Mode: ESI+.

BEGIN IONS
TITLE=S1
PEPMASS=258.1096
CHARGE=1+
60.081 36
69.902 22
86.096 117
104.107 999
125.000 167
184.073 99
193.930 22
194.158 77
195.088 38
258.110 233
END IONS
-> Putatively Glycero-3-phosphocholine (C8H21NO6P, [M]+): C[N+](C)(C)CCOP(=O)(O)OCC(O)CO. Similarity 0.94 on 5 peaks.
Peaks: 60.081 C3H10N+; 86.096 C5H12N+; 104.107 C5H14NO+; 125.000 C2H6O4P+; 184.073 C5H15NO4P+ (C3H6O2 lost); 258.110 C8H21NO6P+ (precursor)

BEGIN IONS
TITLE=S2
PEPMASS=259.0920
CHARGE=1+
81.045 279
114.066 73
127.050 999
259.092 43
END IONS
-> C10H15N2O6+; most likely C10H14N2O6 as [M+H]+. No structure assigned. (p = 0.97).
Peaks: 81.045 C4H5N2+; 127.050 C5H7N2O2+; 259.092 C10H15N2O6+ (precursor)
Structure candidates for C10H14N2O6 [M+H]+, most likely first: 45% Imidazoleacetic acid riboside, O=C(O)Cc1cn(C2OC(CO)C(O)C2O)cn1; 55% other

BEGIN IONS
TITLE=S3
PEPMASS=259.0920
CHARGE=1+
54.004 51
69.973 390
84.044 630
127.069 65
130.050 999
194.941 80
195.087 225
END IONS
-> Ion formula C10H15N2O6+; adduct and structure open. (p = 1.00).
Peaks: 84.044 C4H6NO+; 130.050 C5H8NO3+

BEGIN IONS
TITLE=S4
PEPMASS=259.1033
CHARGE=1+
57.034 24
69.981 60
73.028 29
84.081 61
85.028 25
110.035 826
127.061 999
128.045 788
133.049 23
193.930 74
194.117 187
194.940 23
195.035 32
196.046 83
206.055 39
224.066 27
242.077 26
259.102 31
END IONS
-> [M+H]+ of Acadesine (C9H14N4O5); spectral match. N=C(O)c1ncn(C2OC(CO)C(O)C2O)c1N. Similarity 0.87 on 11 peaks.
Peaks: 57.034 C3H5O+; 73.028 C3H5O2+; 85.028 C4H5O2+; 110.035 C4H4N3O+; 127.061 C4H7N4O+ (*n1cnc(C(=N)O)c1N); 128.045 C4H6N3O2+; 133.049 C5H9O4+ (*C1OC(CO)C(O)C1O); 206.055 C9H8N3O3+ (2 H2O + NH3 lost); 224.066 C9H10N3O4+ (H2O + NH3 lost); 242.077 C9H12N3O5+ (NH3 lost); 259.102 C9H15N4O5+ (precursor)

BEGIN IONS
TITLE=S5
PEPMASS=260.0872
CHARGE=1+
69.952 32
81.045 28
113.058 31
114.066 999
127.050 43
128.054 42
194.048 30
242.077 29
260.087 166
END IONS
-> Ion formula C9H14N3O6+; adduct and structure open. (p = 0.95).
Peaks: 114.066 C4H8N3O+; 127.050 C5H7N2O2+; 260.087 C9H14N3O6+ (precursor)

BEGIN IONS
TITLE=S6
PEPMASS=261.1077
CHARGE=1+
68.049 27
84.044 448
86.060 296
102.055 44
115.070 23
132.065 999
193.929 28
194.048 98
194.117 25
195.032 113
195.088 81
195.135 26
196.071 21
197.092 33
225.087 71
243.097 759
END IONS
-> C10H17N2O6+; most likely C10H16N2O6 as [M+H]+. No structure assigned. (p = 0.98).
Peaks: 84.044 C4H6NO+; 86.060 C4H8NO+; 102.055 C4H8NO2+; 132.065 C5H10NO3+; 225.087 C10H13N2O4+ (2 H2O lost); 243.097 C10H15N2O5+ (H2O lost)
Structure candidates for C10H16N2O6 [M+H]+, most likely first: 49% NC(CCC(=O)O)C(=O)N1CC(O)CC1C(=O)O; 9% NC(CCC(=O)O)C(=O)NC(C=O)CCC(=O)O; 4% NC(CCC(=O)O)C(=O)OC1CNC(C(=O)O)C1; 3% NC(CCC(=O)O)C(=O)N1CCC(O)C1C(=O)O (in silico); 35% other

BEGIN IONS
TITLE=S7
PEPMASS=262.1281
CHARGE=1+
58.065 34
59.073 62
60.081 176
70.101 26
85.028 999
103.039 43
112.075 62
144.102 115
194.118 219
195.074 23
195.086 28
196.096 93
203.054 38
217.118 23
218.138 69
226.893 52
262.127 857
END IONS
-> Level 3: CAR 4:1;O2 | C11H19NO6 | [M+H]+.
Peaks: 60.081 C3H10N+; 85.028 C4H5O2+; 103.039 C4H7O3+; 112.075 C6H10NO+; 144.102 C7H14NO2+; 196.096 C10H14NO3+ (CH6O3 lost); 218.138 C10H20NO4+ (CO2 lost); 262.127 C11H20NO6+ (precursor)

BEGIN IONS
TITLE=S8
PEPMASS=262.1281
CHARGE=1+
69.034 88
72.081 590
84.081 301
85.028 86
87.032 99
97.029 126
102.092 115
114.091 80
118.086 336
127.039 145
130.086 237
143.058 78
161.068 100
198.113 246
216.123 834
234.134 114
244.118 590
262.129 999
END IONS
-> Ion formula C11H20NO6+; adduct and structure open. Class: Carboxylic acids and derivatives. (p = 1.00).
Peaks: 69.034 C4H5O+; 72.081 C4H10N+; 84.081 C5H10N+; 85.028 C4H5O2+; 97.029 C5H5O2+; 102.092 C5H12NO+; 114.091 C6H12NO+; 118.086 C5H12NO2+; 127.039 C6H7O3+; 130.086 C6H12NO2+; 198.113 C10H16NO3+ (CH2O2 + H2O lost); 216.123 C10H18NO4+ (CH2O2 lost); 234.134 C10H20NO5+ (CO lost); 244.118 C11H18NO5+ (H2O lost); 262.129 C11H20NO6+ (precursor)
Structure candidates for C11H21NO7 [M+H-H2O]+, most likely first: 16% N-(1-Deoxy-1-fructosyl)valine, CC(C)C(NCC1(O)OC(CO)C(O)C1O)C(=O)O; 10% CC(C)C(NCC(=O)C(O)C(O)C(O)CO)C(=O)O; 4% N-(1-deoxy-fructopyranos-1-yl)-valine betaine, CC(C)C(NCC1(O)OCC(O)C(O)C1O)C(=O)O; 70% other

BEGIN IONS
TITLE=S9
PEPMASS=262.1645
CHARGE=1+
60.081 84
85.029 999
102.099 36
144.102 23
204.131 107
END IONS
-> [M+H]+ of CAR 5:0;O, C12H23NO5 (rule-based lipid annotation). The places of the oxygens and of any double bond are not determined.
Peaks: 60.081 C3H10N+; 85.029 C4H5O2+

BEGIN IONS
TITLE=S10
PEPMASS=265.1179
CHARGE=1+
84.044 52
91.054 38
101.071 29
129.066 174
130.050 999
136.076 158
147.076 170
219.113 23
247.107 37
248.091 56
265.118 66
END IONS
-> Phenylacetylglutamine, C13H16N2O4, [M+H]+, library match (level 2). SMILES NC(=O)CCC(NC(=O)Cc1ccccc1)C(=O)O. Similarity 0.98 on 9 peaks.
Peaks: 84.044 C4H6NO+; 91.054 C7H7+ benzyl/tropylium; 101.071 C4H9N2O+; 129.066 C5H9N2O2+; 130.050 C5H8NO3+ (*C(CCC(N)=O)C(=O)O); 136.076 C8H10NO+ (*NC(=O)Cc1ccccc1); 147.076 C5H11N2O3+ (*NC(CCC(N)=O)C(=O)O); 247.107 C13H15N2O3+ (H2O lost); 248.091 C13H14NO4+ (NH3 lost); 265.118 C13H17N2O4+ (precursor)

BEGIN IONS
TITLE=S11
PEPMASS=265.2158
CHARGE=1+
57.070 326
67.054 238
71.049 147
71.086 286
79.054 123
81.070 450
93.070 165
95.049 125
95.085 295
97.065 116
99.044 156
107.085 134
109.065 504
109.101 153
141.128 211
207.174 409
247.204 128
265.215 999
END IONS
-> Ion formula C17H29O2+; adduct and structure open. (p = 1.00).
Peaks: 57.070 C4H9+; 67.054 C5H7+; 71.049 C4H7O+; 71.086 C5H11+; 79.054 C6H7+; 81.070 C6H9+; 93.070 C7H9+; 95.049 C6H7O+; 95.085 C7H11+; 97.065 C6H9O+; 99.044 C5H7O2+; 107.085 C8H11+; 109.065 C7H9O+; 109.101 C8H13+; 141.128 C9H17O+; 207.174 C14H23O+ (C3H6O lost); 265.215 C17H29O2+ (precursor)

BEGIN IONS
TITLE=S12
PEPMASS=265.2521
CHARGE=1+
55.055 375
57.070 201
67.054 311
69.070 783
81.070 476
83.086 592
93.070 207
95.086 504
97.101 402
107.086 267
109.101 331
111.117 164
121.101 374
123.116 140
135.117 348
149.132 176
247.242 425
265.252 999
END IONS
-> [M+H-H2O]+ of FA 18:1, C18H34O2; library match, given at the level the spectrum supports.
Peaks: 55.055 C4H7+; 57.070 C4H9+; 67.054 C5H7+; 69.070 C5H9+; 81.070 C6H9+; 83.086 C6H11+; 93.070 C7H9+; 95.086 C7H11+; 97.101 C7H13+; 107.086 C8H11+; 109.101 C8H13+; 111.117 C8H15+; 121.101 C9H13+; 123.116 C9H15+; 135.117 C10H15+; 149.132 C11H17+; 247.242 C18H31+ (H2O lost); 265.252 C18H33O+ (precursor)

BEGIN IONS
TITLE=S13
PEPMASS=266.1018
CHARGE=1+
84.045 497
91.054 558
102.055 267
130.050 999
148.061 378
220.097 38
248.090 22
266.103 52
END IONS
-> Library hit: N-Phenylacetylglutamic acid; C13H15NO5; [M+H]+; O=C(O)C(CCC(=O)O)NC(=O)Cc1ccccc1. Regioisomers cannot be ruled out by MS2. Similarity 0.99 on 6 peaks.
Peaks: 84.045 C4H6NO+; 91.054 C7H7+ benzyl/tropylium; 102.055 C4H8NO2+; 130.050 C5H8NO3+; 148.061 C5H10NO4+ (*NC(CCC(=O)O)C(=O)O); 220.097 C12H14NO3+ (CH2O2 lost); 266.103 C13H16NO5+ (precursor)

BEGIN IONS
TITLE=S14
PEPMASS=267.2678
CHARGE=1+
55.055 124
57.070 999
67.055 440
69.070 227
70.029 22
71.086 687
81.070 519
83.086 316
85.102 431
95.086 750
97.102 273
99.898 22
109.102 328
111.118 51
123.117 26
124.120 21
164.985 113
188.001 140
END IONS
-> Ion formula C18H35O+; adduct and structure open. (p = 1.00).
Peaks: 55.055 C4H7+; 57.070 C4H9+; 67.055 C5H7+; 69.070 C5H9+; 71.086 C5H11+; 81.070 C6H9+; 83.086 C6H11+; 85.102 C6H13+; 95.086 C7H11+; 97.102 C7H13+; 109.102 C8H13+; 111.118 C8H15+

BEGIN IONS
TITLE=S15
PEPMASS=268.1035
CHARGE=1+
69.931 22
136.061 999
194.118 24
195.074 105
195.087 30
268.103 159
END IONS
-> Tentative composition C10H14N5O4+. (p = 0.85).
Peaks: 136.061 C5H6N5+; 195.074 C7H9N5O2+•; 268.103 C10H14N5O4+ (precursor)
Structure candidates for C10H13N5O4 [M+H]+, most likely first: 11% 2-(6-aminopurin-9-yl)-5-methoxyoxolane-3,4-diol, COC1OC(n2cnc3c(N)ncnc32)C(O)C1O; 6% 2-(hydroxymethyl)-5-(2-imino-1H-purin-9-yl)oxolane-3,4-diol, N=c1nc2c(c[nH]1)ncn2C1OC(CO)C(O)C1O; 6% Adenosine, Nc1ncnc2c1ncn2C1OC(CO)C(O)C1O; 77% other

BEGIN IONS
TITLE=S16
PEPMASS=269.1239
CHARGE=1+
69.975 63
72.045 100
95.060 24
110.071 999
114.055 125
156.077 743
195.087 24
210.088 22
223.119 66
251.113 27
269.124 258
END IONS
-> Neutral formula C11H16N4O4 ([M+H]+); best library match N-Acetyl-L-carnosine, SMILES CC(=O)NCCC(=O)NC(Cc1cnc[nH]1)C(=O)O. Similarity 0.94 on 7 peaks.
Peaks: 72.045 C3H6NO+; 95.060 C5H7N2+; 110.071 C5H8N3+ histidine immonium; 114.055 C5H8NO2+ (*C(=O)CCNC(C)=O); 156.077 C6H10N3O2+ (*NC(Cc1cnc[nH]1)C(=O)O); 210.088 C9H12N3O3+ (*CCC(=O)NC(Cc1cnc[nH]1)C(=O)O); 223.119 C10H15N4O2+ (CH2O2 lost); 269.124 C11H17N4O4+ (precursor)

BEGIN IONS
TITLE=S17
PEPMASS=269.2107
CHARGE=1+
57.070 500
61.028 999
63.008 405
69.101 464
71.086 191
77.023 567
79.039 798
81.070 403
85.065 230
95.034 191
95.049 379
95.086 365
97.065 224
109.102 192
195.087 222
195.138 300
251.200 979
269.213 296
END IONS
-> Ion formula C16H29O3+; adduct and structure open. (p = 0.99).
Peaks: 57.070 C4H9+; 61.028 C2H5O2+; 63.008 CH3O3+; 71.086 C5H11+; 77.023 C2H5O3+; 79.039 C2H7O3+; 81.070 C6H9+; 85.065 C5H9O+; 95.049 C6H7O+; 95.086 C7H11+; 97.065 C6H9O+; 109.102 C8H13+; 195.138 C12H19O2+ (C4H10O lost); 251.200 C16H27O2+ (H2O lost); 269.213 C16H29O3+ (precursor)

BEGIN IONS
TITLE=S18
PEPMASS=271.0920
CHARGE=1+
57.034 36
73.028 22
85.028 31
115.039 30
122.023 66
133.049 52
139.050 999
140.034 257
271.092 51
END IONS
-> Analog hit: 5-Methyluridine | Cc1cn(C2OC(CO)C(O)C2O)c(=O)[nH]c1=O | [M+H]+ | delta +12.0000 | +C. Formula C11H14N2O6, [M+H]+. The scaffold is a hypothesis. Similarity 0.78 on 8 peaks.
Peaks: 57.034 C3H5O+; 73.028 C3H5O2+; 85.028 C4H5O2+; 115.039 C5H7O3+; 122.023 C6H4NO2+; 133.049 C5H9O4+; 139.050 C6H7N2O2+; 271.092 C11H15N2O6+ (precursor)

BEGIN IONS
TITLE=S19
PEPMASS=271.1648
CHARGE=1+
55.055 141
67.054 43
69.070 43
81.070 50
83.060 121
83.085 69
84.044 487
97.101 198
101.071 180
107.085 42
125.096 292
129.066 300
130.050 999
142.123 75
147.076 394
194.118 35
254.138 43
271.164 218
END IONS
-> C13H23N2O4+; most likely C13H22N2O4 as [M+H]+. No structure assigned. (p = 0.92).
Peaks: 55.055 C4H7+; 67.054 C5H7+; 69.070 C5H9+; 81.070 C6H9+; 83.060 C4H7N2+; 83.085 C6H11+; 84.044 C4H6NO+; 97.101 C7H13+; 101.071 C4H9N2O+; 107.085 C8H11+; 125.096 C8H13O+; 129.066 C5H9N2O2+; 130.050 C5H8NO3+; 142.123 C8H16NO+; 147.076 C5H11N2O3+; 254.138 C13H20NO4+ (NH3 lost); 271.164 C13H23N2O4+ (precursor)

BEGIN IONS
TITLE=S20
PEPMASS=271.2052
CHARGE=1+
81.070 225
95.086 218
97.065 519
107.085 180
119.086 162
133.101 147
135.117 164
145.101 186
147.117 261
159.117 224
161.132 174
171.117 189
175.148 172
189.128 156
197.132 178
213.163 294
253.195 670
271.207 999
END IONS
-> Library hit: Dehydroepiandrosterone; C19H28O2; [M+H-H2O]+; CC12CCC3C(CC=C4CC(O)CCC43C)C1CCC2=O.
Peaks: 81.070 C6H9+; 95.086 C7H11+; 97.065 C6H9O+; 107.085 C8H11+; 119.086 C9H11+; 133.101 C10H13+; 135.117 C10H15+; 145.101 C11H13+; 147.117 C11H15+; 159.117 C12H15+; 161.132 C12H17+; 171.117 C13H15+; 175.148 C13H19+ (C6H8O lost); 189.128 C13H17O+ (C6H10 lost); 197.132 C15H17+ (C4H10O lost); 213.163 C16H21+ (C3H6O lost); 253.195 C19H25+ (H2O lost); 271.207 C19H27O+ (precursor)

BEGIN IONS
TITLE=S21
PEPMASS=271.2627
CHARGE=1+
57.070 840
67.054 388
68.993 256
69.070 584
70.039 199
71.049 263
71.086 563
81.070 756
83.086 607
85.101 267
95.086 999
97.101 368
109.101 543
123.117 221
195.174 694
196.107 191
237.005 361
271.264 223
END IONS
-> Tentative composition C17H35O2+. (p = 0.79).
Peaks: 57.070 C4H9+; 67.054 C5H7+; 69.070 C5H9+; 71.049 C4H7O+; 71.086 C5H11+; 81.070 C6H9+; 83.086 C6H11+; 85.101 C6H13+; 95.086 C7H11+; 97.101 C7H13+; 109.101 C8H13+; 123.117 C9H15+; 271.264 C17H35O2+ (precursor)

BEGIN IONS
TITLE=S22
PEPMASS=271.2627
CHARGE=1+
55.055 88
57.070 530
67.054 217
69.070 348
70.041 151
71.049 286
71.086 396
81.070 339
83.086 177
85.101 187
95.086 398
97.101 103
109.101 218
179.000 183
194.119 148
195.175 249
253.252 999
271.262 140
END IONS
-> C17H35O2+; most likely C17H34O2 as [M+H]+. No structure assigned. (p = 0.86).
Peaks: 55.055 C4H7+; 57.070 C4H9+; 67.054 C5H7+; 69.070 C5H9+; 71.049 C4H7O+; 71.086 C5H11+; 81.070 C6H9+; 83.086 C6H11+; 85.101 C6H13+; 95.086 C7H11+; 97.101 C7H13+; 109.101 C8H13+; 253.252 C17H33O+ (H2O lost); 271.262 C17H35O2+ (precursor)

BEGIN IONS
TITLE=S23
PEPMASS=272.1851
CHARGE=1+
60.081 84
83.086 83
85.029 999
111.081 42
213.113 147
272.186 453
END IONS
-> acylcarnitine; CAR 7:1; C14H25NO4; [M+H]+.
Peaks: 60.081 C3H10N+; 83.086 C6H11+; 85.029 C4H5O2+; 111.081 C7H11O+; 213.113 C11H17O4+ (C3H9N lost); 272.186 C14H26NO4+ (precursor)

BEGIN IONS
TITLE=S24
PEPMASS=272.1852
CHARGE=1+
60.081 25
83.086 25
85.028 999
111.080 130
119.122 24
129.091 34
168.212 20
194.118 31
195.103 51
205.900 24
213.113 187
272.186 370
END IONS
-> CAR 7:1, C14H25NO4, [M+H]+; acylcarnitine by its class-specific fragments. Double-bond position and branching are not determined.
Peaks: 85.028 C4H5O2+; 111.080 C7H11O+; 272.186 C14H26NO4+ (precursor)

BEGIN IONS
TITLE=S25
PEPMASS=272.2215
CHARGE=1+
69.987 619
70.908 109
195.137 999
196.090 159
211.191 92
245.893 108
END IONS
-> Ion formula C15H30NO3+; adduct and structure open. (p = 0.92).
Peaks: 195.137 C12H19O2+ (C3H11NO lost)

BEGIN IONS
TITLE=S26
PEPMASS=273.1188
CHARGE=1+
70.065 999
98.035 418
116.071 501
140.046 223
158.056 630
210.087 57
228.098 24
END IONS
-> C10H17N4O5+; most likely C10H16N4O5 as [M+H]+. No structure assigned. Class: Carboxylic acids and derivatives. (p = 0.96).
Peaks: 70.065 C4H8N+; 98.035 C3H4N3O+; 116.071 C5H10NO2+; 140.046 C5H6N3O2+; 158.056 C5H8N3O3+; 210.087 C9H12N3O3+ (CH5NO2 lost)
Structure candidates for C10H16N4O5 [M+H]+, most likely first: 21% NC(CCCN=C1NC(=O)C(CC(=O)O)N1)C(=O)O (in silico); 79% other

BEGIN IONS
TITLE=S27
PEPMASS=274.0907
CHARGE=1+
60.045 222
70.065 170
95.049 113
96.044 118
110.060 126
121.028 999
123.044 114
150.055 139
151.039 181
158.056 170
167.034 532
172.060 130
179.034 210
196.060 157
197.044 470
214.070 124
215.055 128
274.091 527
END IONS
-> [M+H-2H2O]+, C11H19NO9, CC(=O)NC1C(O)CC(O)(C(=O)O)OC1C(O)C(O)CO, N-acetylneuraminate [level 2].
Peaks: 60.045 C2H6NO+; 95.049 C6H7O+; 96.044 C5H6NO+; 110.060 C6H8NO+; 121.028 C7H5O2+; 123.044 C7H7O2+; 150.055 C8H8NO2+; 151.039 C8H7O3+; 167.034 C8H7O4+; 172.060 C7H10NO4+; 179.034 C9H7O4+ (C2H9NO3 lost); 196.060 C9H10NO4+ (C2H6O3 lost); 197.044 C9H9O5+ (C2H7NO2 lost); 214.070 C9H12NO5+ (C2H4O2 lost); 215.055 C9H11O6+ (C2H5NO lost); 274.091 C11H16NO7+ (precursor)

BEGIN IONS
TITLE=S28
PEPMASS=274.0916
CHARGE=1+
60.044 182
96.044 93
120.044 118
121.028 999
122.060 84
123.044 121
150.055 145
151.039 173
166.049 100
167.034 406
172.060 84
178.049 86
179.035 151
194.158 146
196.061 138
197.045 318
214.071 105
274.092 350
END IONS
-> [M+H-2H2O]+, C11H19NO9, CC(=O)NC1C(O)CC(O)(C(=O)O)OC1C(O)C(O)CO, N-acetylneuraminate [level 2] Regioisomers cannot be ruled out by MS2.
Peaks: 60.044 C2H6NO+; 96.044 C5H6NO+; 120.044 C7H6NO+; 121.028 C7H5O2+; 122.060 C7H8NO+; 123.044 C7H7O2+; 150.055 C8H8NO2+; 151.039 C8H7O3+; 166.049 C8H8NO3+; 167.034 C8H7O4+; 172.060 C7H10NO4+; 178.049 C9H8NO3+ (C2H8O4 lost); 179.035 C9H7O4+ (C2H9NO3 lost); 196.061 C9H10NO4+ (C2H6O3 lost); 197.045 C9H9O5+ (C2H7NO2 lost); 214.071 C9H12NO5+ (C2H4O2 lost); 274.092 C11H16NO7+ (precursor)

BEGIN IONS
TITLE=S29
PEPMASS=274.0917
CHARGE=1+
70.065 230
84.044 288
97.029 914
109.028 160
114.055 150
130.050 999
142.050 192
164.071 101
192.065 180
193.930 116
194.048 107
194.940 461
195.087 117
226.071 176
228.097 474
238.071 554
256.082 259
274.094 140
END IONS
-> Ion formula C11H16NO7+; adduct and structure open. (p = 0.99).
Peaks: 70.065 C4H8N+; 84.044 C4H6NO+; 97.029 C5H5O2+; 109.028 C6H5O2+; 114.055 C5H8NO2+; 130.050 C5H8NO3+; 142.050 C6H8NO3+; 164.071 C9H10NO2+; 192.065 C10H10NO3+ (CH6O4 lost); 226.071 C10H12NO5+ (CH4O2 lost); 238.071 C11H12NO5+ (2 H2O lost); 256.082 C11H14NO6+ (H2O lost); 274.094 C11H16NO7+ (precursor)
Structure candidates for C11H17NO8 [M+H-H2O]+, most likely first: 12% N-Fructosyl pyroglutamate, O=C(O)C1CCC(=O)N1CC1(O)OC(CO)C(O)C1O; 7% O=C(O)C1CCC(=O)N1CC1(O)OCC(O)C(O)C1O; 4% O=C(CN1C(=O)CCC1C(=O)O)C(O)C(O)C(O)CO; 77% other
